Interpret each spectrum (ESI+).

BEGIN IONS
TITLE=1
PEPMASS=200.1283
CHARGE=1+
58.0649 2 C3H8N+ loss of C7H10O3
74.0965 18 C4H12N+ loss of C6H6O3
75.0992 3
84.0884 3
95.0498 4 C6H7O+ loss of C4H11NO2
112.9802 2
114.9723 4
128.0822 4
137.0596 1 C8H9O2+ loss of C2H9NO
140.1073 2 C8H14NO+ loss of C2H4O2
144.1017 3 C7H14NO2+ loss of C3H4O
154.0942 1
158.0983 1
165.9783 1
182.1173 3 C10H16NO2+ loss of H2O
200.1281 100 precursor
END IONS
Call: Ion formula C10H18NO3+; adduct and structure open. (p = 0.96).

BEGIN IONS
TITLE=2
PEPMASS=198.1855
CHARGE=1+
55.0539 3 C4H7+ loss of C8H17NO
67.0541 3 C5H7+ loss of C7H17NO
81.0696 2 C6H9+ loss of C6H15NO
83.0854 4 C6H11+ loss of C6H13NO
86.0599 3 C4H8NO+ loss of C8H16
95.0852 1 C7H11+ loss of C5H13NO
107.0856 2 C8H11+ loss of C4H13NO
111.0805 1 C7H11O+ loss of C5H13N
123.0801 1
126.1277 2 C8H16N+ loss of C4H8O
128.1081 2
138.0914 1
157.0653 1
163.1479 1 C12H19+ loss of H2O + NH3
168.1388 1 C10H18NO+ loss of C2H6
170.0903 3
180.1743 2 C12H22N+ loss of H2O
183.1120 1
198.1854 100 precursor
END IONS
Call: Ion C12H24NO+, likely [M+H]+ of C12H23NO; structure open. (p = 0.70).
Candidates, with the chance of each: 12-Aminododecanoic acid, NCCCCCCCCCCCC(=O)O as [M+H-H2O]+: 0.16 | Azacyclotridecan-2-one, O=C1CCCCCCCCCCCN1 as [M+H]+: 0.09 | something else: 0.75

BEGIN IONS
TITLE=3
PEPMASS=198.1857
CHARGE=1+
55.0540 3 C4H7+ loss of C8H17NO
67.0542 1 C5H7+ loss of C7H17NO
81.0701 6 C6H9+ loss of C6H15NO
83.0851 4 C6H11+ loss of C6H13NO
85.1012 1 C6H13+ loss of C6H11NO
86.0964 1 C5H12N+ loss of C7H12O
93.0699 3 C7H9+ loss of C5H15NO
94.0669 2
97.1009 5 C7H13+ loss of C5H11NO
98.0969 1 C6H12N+ loss of C6H12O
107.0855 3 C8H11+ loss of C4H13NO
111.0817 2
126.0659 1
135.1167 3 C10H15+ loss of C2H9NO
136.0214 1
156.9615 2
163.1481 2 C12H19+ loss of H2O + NH3
169.1004 2
180.0652 2
181.1586 2 C12H21O+ loss of NH3
183.1063 4
198.1853 100 precursor
END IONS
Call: Ion formula C12H24NO+; adduct and structure open. (p = 0.98).
Candidates for C12H23NO [M+H]+, with the chance of each: Azacyclotridecan-2-one, O=C1CCCCCCCCCCCN1: 0.22 | 4-(2,2,3-trimethylcyclopentyl)butanamide, CC1CCC(CCCC(N)=O)C1(C)C: 0.04 | 2-(1,3,3-trimethyl-2-oxabicyclo[2.2.2]octan-6-yl)ethanamine, CC1(C)OC2(C)CCC1CC2CCN: 0.03 | something else: 0.71

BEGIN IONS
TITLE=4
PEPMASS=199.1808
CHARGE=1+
74.0964 100 C4H12N+ loss of C7H11NO
89.0708 7 C3H9N2O+ loss of C8H14
100.0754 10 C5H10NO+ loss of C6H13N
118.0869 5
163.1487 9
199.1802 81 precursor
END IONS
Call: Ion C11H23N2O+, likely [M+H]+ of C11H22N2O; structure open. (p = 0.91).
Candidates for C11H22N2O [M+H]+, with the chance of each: 3-cyclohexyl-1,1-diethylurea, CCN(CC)C(=O)NC1CCCCC1: 0.22 | something else: 0.78

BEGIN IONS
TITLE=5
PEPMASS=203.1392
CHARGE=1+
54.0337 5 C3H4N+ loss of C6H15NO3
55.0541 7 C4H7+ loss of C5H12N2O3
70.0651 8 C4H8N+ loss of C5H11NO3
93.0735 4
100.0757 31 C5H10NO+ loss of C4H9NO2
113.1070 3
116.0711 11 C5H10NO2+ loss of C4H9NO
123.1143 7
125.0209 13
125.0711 7 C6H9N2O+ loss of C3H10O2
126.0907 4 C7H12NO+ loss of C2H7NO2
129.0700 5
153.0999 6
162.1126 100 C7H16NO3+ loss of C2H3N
163.1158 20
165.1317 11
166.1351 4
184.2076 2
186.1128 2
203.1387 14 precursor
END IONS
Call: Ion formula C9H19N2O3+; adduct and structure open. (p = 0.92).

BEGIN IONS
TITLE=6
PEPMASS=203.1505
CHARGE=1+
70.0653 28 C4H8N+ loss of C4H11N3O2
71.0606 8 C3H7N2+ loss of C5H12N2O2
72.0809 23 C4H10N+ loss of C4H9N3O2
88.0866 67 C3H10N3+ loss of C5H9NO2
115.0876 7
116.0704 26 C5H10NO2+ loss of C3H9N3
126.1024 13 C6H12N3+ loss of C2H7NO2
133.0970 8 C5H13N2O2+ loss of C3H6N2
133.9744 25
172.1081 48 C7H14N3O2+ loss of CH5N
203.1501 100 precursor
END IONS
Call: Tentative: Symmetric dimethylarginine (C8H18N4O2, [M+H]+), C(CCC(N)C(=O)O)NC(=NC)NC, or a close isomer. Could also be N,N-dimethylarginine (CN(C)C(=N)NCCCC(N)C(=O)O). Class: Organic acids and derivatives > Carboxylic acids and derivatives. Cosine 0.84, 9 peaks.

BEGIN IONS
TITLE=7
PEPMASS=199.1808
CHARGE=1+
54.0340 4 C3H4N+ loss of C8H19NO
60.0445 5 C2H6NO+ loss of C9H17N
74.0963 100 C4H12N+ loss of C7H11NO
80.0495 3
83.0602 3
88.0216 2
97.0396 4
100.0760 11 C5H10NO+ loss of C6H13N
107.0490 2
113.1077 6 C6H13N2+ loss of C5H10O
114.0911 2
127.1102 3
153.0668 4
157.0127 5
158.0994 2
164.1075 5
171.1514 5
182.1189 4
182.1528 3
182.1894 5
188.1299 2
199.1809 33 precursor
END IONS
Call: Ion C11H23N2O+, likely [M+H]+ of C11H22N2O; structure open. (p = 0.91).
Candidates for C11H22N2O [M+H]+, with the chance of each: 3-cyclohexyl-1,1-diethylurea, CCN(CC)C(=O)NC1CCCCC1: 0.21 | 1-butyl-3-cyclohexylurea, CCCCNC(=O)NC1CCCCC1: 0.11 | 1-cyclohexyl-3-(2-methylpropyl)urea, CC(C)CNC(=O)NC1CCCCC1: 0.03 | something else: 0.65

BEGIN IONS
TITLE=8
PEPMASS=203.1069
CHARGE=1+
57.0699 2 C4H9+ loss of C9H6O2
81.0702 2 C6H9+ loss of C7H6O2
87.0443 1 C4H7O2+ loss of C9H8
91.0537 1 C7H7+ loss of C6H8O2
105.0698 2 C8H9+ loss of C5H6O2
119.0863 2 C9H11+ loss of C4H4O2
129.0697 2 C10H9+ loss of C3H6O2
131.0853 1
133.1008 5 C10H13+ loss of C3H2O2
143.0850 1 C11H11+ loss of C2H4O2
145.0651 1 C10H9O+ loss of C3H6O
155.0602 1
157.1012 2 C12H13+ loss of CH2O2
161.0595 3 C10H9O2+ loss of C3H6
161.0971 5
170.0742 1
173.0965 1 C12H13O+ loss of CH2O
175.0772 1
175.1111 2 C12H15O+ loss of CO
185.1329 3
188.0834 22 C12H12O2+•
203.1067 100 precursor
END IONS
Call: Ion formula C13H15O2+; adduct and structure open. (p = 1.00).
